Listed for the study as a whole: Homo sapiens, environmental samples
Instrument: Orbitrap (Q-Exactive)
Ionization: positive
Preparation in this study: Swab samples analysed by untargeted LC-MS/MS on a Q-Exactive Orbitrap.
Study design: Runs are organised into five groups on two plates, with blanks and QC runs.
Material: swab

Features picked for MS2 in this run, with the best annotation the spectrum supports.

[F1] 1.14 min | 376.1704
++, 4-15%: m/z 88.0404, 122.0269, 127.0401 [C6H7O3+], 137.0608, 139.0515, 151.1231 [C9H15N2+], 185.0608 [C12H9O2+ (loss of C3H17N3O6)], 200.0756, 201.1250, 309.2724, 346.7648
+++, 15-50%: m/z 84.0458, 85.0294 [C4H5O2+], 102.0563, 123.0456, 140.0468 [C7H8O3+•], 181.0617 [C8H9N2O3+ (loss of C7H17NO5)], 227.0695 [C14H11O3+ (loss of CH15N3O5)], 245.0807 [C14H13O4+ (loss of CH13N3O4)]
++++, >50%: m/z 86.0969 [C5H12N+], 132.1037, 155.0704 [C8H11O3+], 199.0629 [C12H9NO2+•], 217.0820 [C8H13N2O5+ (loss of C7H13NO3)]
Interpretation: Likely formula C15H25N3O8 ([M+H]+, ion C15H26N3O8+). Class: Polypeptides. (p = 0.98)

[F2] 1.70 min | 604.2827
++, 4-15%: m/z 84.0449 [C4H6NO+], 102.0566, 130.0501 [C5H8NO3+], 137.0618, 139.0409, 183.1156, 202.1270, 227.0661 [C9H11N2O5+], 229.0974 [C13H13N2O2+], 230.1256 [C8H16N5O3+], 294.1489 [C19H20NO2+], 344.1072, 358.1610 [C15H24N3O7+], 376.1716 [C15H26N3O8+], 430.2455, 458.2401, 586.2792
+++, 15-50%: m/z 86.0970 [C5H12N+], 148.0604 [C5H10NO4+], 245.0770 [C9H13N2O6+], 261.1488 [C16H21O3+], 345.1476, 429.2340, 457.2295
++++, >50%: m/z 201.1232 [C9H17N2O3+], 229.1181 [C10H17N2O4+], 344.1450 [C14H22N3O7+]
Interpretation: Likely formula C25H41N5O12 ([M+H]+, ion C25H42N5O12+). (p = 0.90).
Possible structures for C25H41N5O12 [M+H]+ (probability): CCC(C)C(N)C(=O)NC(CC(=O)O)C(=O)NC(CC(=O)O)C(=O)NC(C(=O)NC(CCC(=O)O)C(=O)O)C(C)CC (in silico) (0.07); CCC(C)C(NC(=O)C(CC(=O)O)NC(=O)C(CC(=O)O)NC(=O)C(N)CC(C)C)C(=O)NC(CCC(=O)O)C(=O)O (in silico) (0.05); not listed (0.88)

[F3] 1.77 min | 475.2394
++, 4-15%: m/z 84.0457, 84.0821, 88.0409, 123.0456, 139.0407, 181.0634, 183.1130 [C9H15N2O2+], 185.0814, 187.1101, 202.1265, 212.0948, 227.0664 [C9H11N2O5+], 230.1214, 245.0806 [C14H13O4+], 248.1347, 345.1531, 358.1670
+++, 15-50%: m/z 86.0970 [C5H12N+], 102.0554 [C4H8NO2+], 132.1020 [C6H14NO2+], 247.1284 [C10H19N2O5+], 344.1449 [C14H22N3O7+ (loss of C6H13NO2)]
++++, >50%: m/z 201.1233 [C9H17N2O3+], 229.1182 [C10H17N2O4+]
Interpretation: Likely formula C20H34N4O9 ([M+H]+, ion C20H35N4O9+). Class: Polypeptides. (p = 0.95)

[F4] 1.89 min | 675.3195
++, 4-15%: m/z 84.0458, 102.0554 [C4H8NO2+], 144.1213, 172.1163, 199.0713 [C8H11N2O4+], 211.1802 [C12H23N2O+], 227.0660 [C9H11N2O5+], 239.1756 [C13H23N2O2+], 294.1445 [C14H20N3O4+], 312.1609 [C19H22NO3+], 340.1501 [C15H22N3O6+], 344.1441, 358.1606, 416.1855, 429.1968, 500.2704, 529.2679
+++, 15-50%: m/z 86.0969 [C5H12N+], 148.0604 [C5H10NO4+], 201.1233 [C9H17N2O3+], 229.1181 [C10H17N2O4+], 245.0766 [C9H13N2O6+], 261.1442 [C11H21N2O5+], 300.1551 [C13H22N3O5+], 415.1819, 528.2658
++++, >50%: m/z 143.1179 [C7H15N2O+], 171.1127 [C8H15N2O2+]
Interpretation: Likely formula C28H46N6O13 ([M+H]+, ion C28H47N6O13+). (p = 1.00)

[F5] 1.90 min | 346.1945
+, <4%: m/z 125.0597, 154.0623, 170.0575, 186.0842
++, 4-15%: m/z 86.0970 [C5H12N+], 127.0867 [C6H11N2O+], 132.1019 [C6H14NO2+], 142.0862 [C7H12NO2+], 169.0970 [C8H13N2O2+ (loss of C7H15NO4)], 188.1110, 211.0752
+++, 15-50%: m/z 153.0546 [C8H9O3+ (loss of C7H19N3O3)], 215.1025 [C9H15N2O4+ (loss of C6H13NO2)]
++++, >50%: m/z 185.0808 [C9H13O4+ (loss of C6H15N3O2)], 187.1076 [C8H15N2O3+ (loss of C7H13NO3)]
Interpretation: Likely formula C15H27N3O6 ([M+H]+, ion C15H28N3O6+). (p = 0.93)

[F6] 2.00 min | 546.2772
+, <4%: m/z 87.1002, 228.0696
++, 4-15%: m/z 84.0449 [C4H6NO+], 102.0553 [C4H8NO2+], 133.1054, 144.1215, 172.1163, 181.0610 [C8H9N2O3+], 199.0712 [C8H11N2O4+], 201.1232 [C9H17N2O3+], 217.0817 [C8H13N2O5+], 227.0659 [C9H11N2O5+], 229.1179 [C10H17N2O4+], 245.0766 [C9H13N2O6+], 247.1286 [C10H19N2O5+], 294.1443 [C14H20N3O4+], 300.1547 [C13H22N3O5+], 340.1508 [C15H22N3O6+], 358.1605 [C15H24N3O7+ (loss of C8H16N2O3)], 376.1710 [C15H26N3O8+ (loss of C8H14N2O2)], 415.1819 [C17H27N4O8+ (loss of C6H13NO2)]
+++, 15-50%: m/z 86.0969 [C5H12N+], 132.1019 [C6H14NO2+]
++++, >50%: m/z 143.1179 [C7H15N2O+], 171.1127 [C8H15N2O2+]
Interpretation: Likely formula C23H39N5O10 ([M+H]+, ion C23H40N5O10+). (p = 0.98)

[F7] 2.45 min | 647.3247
+, <4%: m/z 256.1335, 298.1399, 433.2289, 444.2243
++, 4-15%: m/z 89.0602 [C4H9O2+], 118.0866 [C5H12NO2+], 127.0868 [C6H11N2O+], 142.0863 [C7H12NO2+], 159.1129 [C7H15N2O2+], 169.0972 [C8H13N2O2+], 175.0712 [C6H11N2O4+], 181.0521, 188.1111, 201.1234 [C9H17N2O3+], 203.0661 [C7H11N2O5+], 216.1060, 229.1184 [C10H17N2O4+], 302.1342 [C12H20N3O6+], 316.1503 [C13H22N3O6+], 320.1447, 328.1862 [C15H26N3O5+], 415.2184, 443.2128, 530.2448 [C22H36N5O10+ (loss of C5H11NO2)]
+++, 15-50%: m/z 205.1182 [C8H17N2O4+]
++++, >50%: m/z 86.0969 [C5H12N+], 187.1076 [C8H15N2O3+], 215.1025 [C9H15N2O4+]
Interpretation: Likely formula C27H46N6O12 ([M+H]+, ion C27H47N6O12+). (p = 0.99)

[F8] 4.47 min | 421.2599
+, <4%: m/z 83.0868, 95.0506, 97.0663, 97.1016 [C7H13+], 99.0445 [C5H7O2+], 119.0858 [C9H11+], 135.0808, 145.1031, 149.0962 [C10H13O+], 151.1142, 161.0983, 387.2406
++, 4-15%: m/z 81.0704 [C6H9+], 93.0703 [C7H9+], 95.0860 [C7H11+], 107.0859 [C8H11+], 109.0663, 109.1015 [C8H13+], 111.0808 [C7H11O+], 121.1014, 123.0806, 125.0964, 133.1029, 163.1119 [C11H15O+], 201.1486 [C11H21O3+], 227.1313, 229.1470
++++, >50%: m/z 421.2567 [precursor]
Interpretation: Composition C24H37O6+; not identified further. (p = 0.96)
